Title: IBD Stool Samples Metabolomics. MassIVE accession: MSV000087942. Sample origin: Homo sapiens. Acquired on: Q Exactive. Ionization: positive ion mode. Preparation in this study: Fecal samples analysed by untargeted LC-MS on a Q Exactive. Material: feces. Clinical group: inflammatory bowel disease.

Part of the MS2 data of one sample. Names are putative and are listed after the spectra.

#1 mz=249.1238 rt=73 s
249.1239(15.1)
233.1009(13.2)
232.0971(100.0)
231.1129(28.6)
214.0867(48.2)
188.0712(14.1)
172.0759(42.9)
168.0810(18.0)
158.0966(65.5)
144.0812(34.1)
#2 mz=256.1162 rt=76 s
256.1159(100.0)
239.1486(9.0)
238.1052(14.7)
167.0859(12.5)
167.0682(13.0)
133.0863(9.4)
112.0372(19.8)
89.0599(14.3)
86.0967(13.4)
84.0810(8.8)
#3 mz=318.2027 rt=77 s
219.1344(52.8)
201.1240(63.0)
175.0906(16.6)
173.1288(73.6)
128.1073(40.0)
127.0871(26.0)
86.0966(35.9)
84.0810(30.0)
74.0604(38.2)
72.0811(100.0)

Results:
1 (249.1238): C13H17N2O3+; most likely C13H16N2O3 as [M+H]+. No structure assigned. Estimated probability 0.79.
Chance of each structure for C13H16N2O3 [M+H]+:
  2-amino-3-[2-(2-hydroxyethyl)-1H-indol-3-yl]propanoic acid, NC(Cc1c(CCO)[nH]c2ccccc12)C(=O)O, p=0.19
  NC(CC12OCCC1Nc1ccccc12)C(=O)O, p=0.03
  NC(CC12CCOC1Nc1ccccc12)C(=O)O, p=0.03
  other, p=0.75
Peak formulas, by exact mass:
  144.0812: C10H10N+
  158.0966: C11H12N+
  168.0810: C12H10N+
  172.0759: C11H10NO+
  188.0712: C11H10NO2+
  214.0867: C13H12NO2+
  231.1129: C13H15N2O2+
  232.0971: C13H14NO3+
  249.1239: C13H17N2O3+ precursor
2 (256.1162): C10H19NNaO5+; most likely C10H19NO5 as [M+Na]+. No structure assigned. Another ion of the same compound would help confirm this. Estimated probability 0.90.
Peak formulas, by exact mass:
  84.0810: C5H10N+
  86.0967: C5H12N+
  89.0599: C4H9O2+
  112.0372: C3H7NNaO2+
  133.0863: C6H13O3+
  167.0682: C7H12NaO3+
  238.1052: C10H17NNaO4+
  256.1159: C10H19NNaO5+ precursor
3 (318.2027): C14H28N3O5+; most likely C14H27N3O5 as [M+H]+. No structure assigned. Estimated probability 0.98.
Chance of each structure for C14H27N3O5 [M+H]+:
  Val-Thr-Val, CC(C)C(N)C(=O)NC(C(=O)NC(C(=O)O)C(C)C)C(C)O, p=0.49
  other, p=0.51
Peak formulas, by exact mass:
  72.0811: C4H10N+
  74.0604: C3H8NO+
  84.0810: C5H10N+
  86.0966: C5H12N+
  127.0871: C6H11N2O+
  128.1073: C7H14NO+
  173.1288: C8H17N2O2+
  201.1240: C9H17N2O3+
  219.1344: C9H19N2O4+
